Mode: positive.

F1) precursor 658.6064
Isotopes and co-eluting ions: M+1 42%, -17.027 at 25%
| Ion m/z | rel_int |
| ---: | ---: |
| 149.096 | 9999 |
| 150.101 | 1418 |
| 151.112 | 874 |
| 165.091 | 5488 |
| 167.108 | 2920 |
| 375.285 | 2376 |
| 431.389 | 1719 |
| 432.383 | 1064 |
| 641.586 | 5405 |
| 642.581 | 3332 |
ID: Ion formula C43H80NO3+; adduct and structure open. Elutes at 8.1 min. Collision energy 20.
Assigned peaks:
149.096: C10H13O+
151.112: C10H15O+
165.091: C10H13O2+
431.389: C29H51O2+
432.383: C28H50NO2+
641.586: C43H77O3+
642.581: C42H76NO3+

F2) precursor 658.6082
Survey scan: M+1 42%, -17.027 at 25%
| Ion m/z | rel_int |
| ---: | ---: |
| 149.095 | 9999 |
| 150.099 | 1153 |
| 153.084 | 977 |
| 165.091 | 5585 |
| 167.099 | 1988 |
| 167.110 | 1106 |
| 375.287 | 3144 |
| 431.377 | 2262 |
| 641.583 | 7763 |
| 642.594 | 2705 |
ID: Ion formula C43H80NO3+; adduct and structure open. Elutes at 8.1 min. Collision energy 20.
Assigned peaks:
149.095: C10H13O+
165.091: C10H13O2+
375.287: C24H39O3+
431.377: C28H49NO2+•
641.583: C43H77O3+
642.594: C43H78O3+•

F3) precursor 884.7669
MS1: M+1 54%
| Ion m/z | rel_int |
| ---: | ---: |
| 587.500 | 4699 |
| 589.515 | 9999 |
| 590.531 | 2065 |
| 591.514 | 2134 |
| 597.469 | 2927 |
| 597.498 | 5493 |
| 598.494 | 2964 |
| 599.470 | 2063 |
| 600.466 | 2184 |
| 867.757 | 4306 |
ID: Ion formula C56H102NO6+; adduct and structure open. Elutes at 8.2 min. Collision energy 20.
Assigned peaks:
587.500: C38H67O4+
589.515: C38H69O4+
590.531: C38H70O4+•
598.494: C39H66O4+•
599.470: C38H63O5+
600.466: C37H62NO5+

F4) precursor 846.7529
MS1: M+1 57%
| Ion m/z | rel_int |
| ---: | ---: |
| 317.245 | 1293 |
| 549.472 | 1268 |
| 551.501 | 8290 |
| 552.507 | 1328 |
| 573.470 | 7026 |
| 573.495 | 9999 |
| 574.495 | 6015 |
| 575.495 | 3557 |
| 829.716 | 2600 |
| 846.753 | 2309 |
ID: Ion formula C53H100NO6+; adduct and structure open. Class: Glycerolipids. Elutes at 8.2 min. Collision energy 20.
Assigned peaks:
317.245: C21H33O2+
549.472: C34H63NO4+•
551.501: C35H67O4+
574.495: C37H66O4+•
846.753: C53H100NO6+ precursor

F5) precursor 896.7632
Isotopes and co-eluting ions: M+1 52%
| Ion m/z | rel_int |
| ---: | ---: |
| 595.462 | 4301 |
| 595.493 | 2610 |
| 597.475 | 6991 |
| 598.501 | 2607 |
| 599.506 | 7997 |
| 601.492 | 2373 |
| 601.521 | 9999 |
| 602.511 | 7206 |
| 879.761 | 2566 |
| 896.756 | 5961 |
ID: The ion is best explained as C57H102NO6+. Elutes at 8.1 min. Collision energy 20.
Assigned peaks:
595.462: C38H61NO4+•
595.493: C36H67O6+
597.475: C38H63NO4+•
598.501: C35H68NO6+
599.506: C39H67O4+
601.521: C39H69O4+
602.511: C38H68NO4+

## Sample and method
Listed for the study as a whole: Oryza sativa, blank sample, Lactuca sativa var. capitata, Allium cepa
Mass spectrometer: Waters Xevo G2 Q-Tof
This injection: organism: Citrus sphaerocarpa; biomaterial provider: Hoshi University; tissue: pericarp
Data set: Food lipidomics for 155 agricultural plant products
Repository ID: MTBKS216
